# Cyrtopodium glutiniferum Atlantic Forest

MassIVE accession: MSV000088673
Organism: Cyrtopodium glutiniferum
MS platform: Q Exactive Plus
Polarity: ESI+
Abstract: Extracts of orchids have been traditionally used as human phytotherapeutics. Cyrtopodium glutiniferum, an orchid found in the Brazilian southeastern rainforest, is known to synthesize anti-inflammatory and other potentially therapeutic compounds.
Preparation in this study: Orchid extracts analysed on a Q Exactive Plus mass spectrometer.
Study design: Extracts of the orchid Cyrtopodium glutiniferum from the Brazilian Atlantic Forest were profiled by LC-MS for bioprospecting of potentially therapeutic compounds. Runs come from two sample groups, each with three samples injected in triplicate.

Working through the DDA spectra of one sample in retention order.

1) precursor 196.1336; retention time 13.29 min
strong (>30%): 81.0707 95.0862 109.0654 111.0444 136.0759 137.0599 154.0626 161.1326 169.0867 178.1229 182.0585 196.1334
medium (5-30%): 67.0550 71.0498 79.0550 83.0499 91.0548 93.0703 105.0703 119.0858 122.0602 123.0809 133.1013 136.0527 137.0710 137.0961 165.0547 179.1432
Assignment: Ion formula C11H18NO2+; adduct and structure open.
Peak assignments: 67.0550 = C5H7+; 71.0498 = C4H7O+; 79.0550 = C6H7+; 81.0707 = C6H9+; 83.0499 = C5H7O+; 91.0548 = C7H7+; 93.0703 = C7H9+; 95.0862 = C7H11+; 105.0703 = C8H9+ loss of C3H9NO2; 109.0654 = C7H9O+ loss of C4H9NO; 111.0444 = C6H7O2+ loss of C5H11N; 119.0858 = C9H11+ loss of C2H7NO2; 122.0602 = C7H8NO+ loss of C4H10O; 123.0809 = C8H11O+ loss of C3H7NO; 133.1013 = C10H13+ loss of CH5NO2; 136.0527 = C8H8O2+•; 136.0759 = C8H10NO+ loss of C3H8O; 137.0599 = C8H9O2+ loss of C3H9N; 137.0961 = C9H13O+ loss of C2H5NO; 178.1229 = C11H16NO+ loss of H2O; 196.1334 = C11H18NO2+ (precursor)

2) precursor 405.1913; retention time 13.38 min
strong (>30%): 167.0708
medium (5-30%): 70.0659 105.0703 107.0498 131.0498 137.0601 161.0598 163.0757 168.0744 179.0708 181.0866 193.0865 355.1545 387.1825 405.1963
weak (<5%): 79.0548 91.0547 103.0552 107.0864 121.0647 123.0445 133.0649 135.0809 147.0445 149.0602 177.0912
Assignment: Ion formula C22H29O7+; adduct and structure open.
Peak assignments: 105.0703 = C8H9+; 107.0498 = C7H7O+; 123.0445 = C7H7O2+; 131.0498 = C9H7O+; 133.0649 = C9H9O+; 135.0809 = C9H11O+; 137.0601 = C8H9O2+; 161.0598 = C10H9O2+; 163.0757 = C10H11O2+; 167.0708 = C9H11O3+; 179.0708 = C10H11O3+; 181.0866 = C10H13O3+; 193.0865 = C11H13O3+; 355.1545 = C21H23O5+ loss of CH6O2; 387.1825 = C22H27O6+ loss of H2O; 405.1963 = C22H29O7+ (precursor)

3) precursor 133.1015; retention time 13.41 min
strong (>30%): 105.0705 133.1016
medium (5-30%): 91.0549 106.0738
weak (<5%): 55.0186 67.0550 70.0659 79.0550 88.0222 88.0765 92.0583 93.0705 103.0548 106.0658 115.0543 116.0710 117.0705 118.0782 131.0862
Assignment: Ion formula C10H13+; adduct and structure open.
Peak assignments: 79.0550 = C6H7+ loss of C4H6; 91.0549 = C7H7+ loss of C3H6; 93.0705 = C7H9+ loss of C3H4; 103.0548 = C8H7+ loss of C2H6; 105.0705 = C8H9+ loss of C2H4; 133.1016 = C10H13+ (precursor)

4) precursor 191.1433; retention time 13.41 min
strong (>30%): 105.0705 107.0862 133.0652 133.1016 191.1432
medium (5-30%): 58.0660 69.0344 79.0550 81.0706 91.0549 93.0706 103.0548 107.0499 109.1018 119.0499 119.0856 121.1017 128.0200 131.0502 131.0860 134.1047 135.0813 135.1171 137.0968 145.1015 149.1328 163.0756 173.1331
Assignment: Ion formula C13H19O+; adduct and structure open.
Peak assignments: 69.0344 = C4H5O+; 79.0550 = C6H7+; 81.0706 = C6H9+; 91.0549 = C7H7+; 93.0706 = C7H9+ loss of C6H10O; 103.0548 = C8H7+ loss of C5H12O; 105.0705 = C8H9+ loss of C5H10O; 107.0499 = C7H7O+ loss of C6H12; 107.0862 = C8H11+ loss of C5H8O; 109.1018 = C8H13+ loss of C5H6O; 119.0499 = C8H7O+ loss of C5H12; 119.0856 = C9H11+ loss of C4H8O; 121.1017 = C9H13+ loss of C4H6O; 131.0860 = C10H11+ loss of C3H8O; 133.0652 = C9H9O+ loss of C4H10; 133.1016 = C10H13+ loss of C3H6O; 135.0813 = C9H11O+ loss of C4H8; 135.1171 = C10H15+ loss of C3H4O; 137.0968 = C9H13O+ loss of C4H6; 145.1015 = C11H13+ loss of C2H6O; 149.1328 = C11H17+ loss of C2H2O; 173.1331 = C13H17+ loss of H2O; 191.1432 = C13H19O+ (precursor)

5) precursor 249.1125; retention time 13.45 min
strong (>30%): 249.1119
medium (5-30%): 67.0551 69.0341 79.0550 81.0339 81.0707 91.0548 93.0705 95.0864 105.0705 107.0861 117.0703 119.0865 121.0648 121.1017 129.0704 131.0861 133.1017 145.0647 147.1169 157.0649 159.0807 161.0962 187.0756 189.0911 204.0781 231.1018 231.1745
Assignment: Ion formula C14H17O4+; adduct and structure open.
Peak assignments: 67.0551 = C5H7+; 69.0341 = C4H5O+; 79.0550 = C6H7+; 81.0339 = C5H5O+; 81.0707 = C6H9+; 91.0548 = C7H7+; 93.0705 = C7H9+; 95.0864 = C7H11+; 105.0705 = C8H9+; 107.0861 = C8H11+; 117.0703 = C9H9+; 119.0865 = C9H11+; 121.0648 = C8H9O+; 121.1017 = C9H13+; 129.0704 = C10H9+; 131.0861 = C10H11+; 133.1017 = C10H13+; 145.0647 = C10H9O+; 147.1169 = C11H15+; 157.0649 = C11H9O+ loss of C3H8O3; 159.0807 = C11H11O+ loss of C3H6O3; 161.0962 = C11H13O+ loss of C3H4O3; 187.0756 = C12H11O2+ loss of C2H6O2; 189.0911 = C12H13O2+ loss of C2H4O2; 204.0781 = C12H12O3+•; 231.1018 = C14H15O3+ loss of H2O; 249.1119 = C14H17O4+ (precursor)
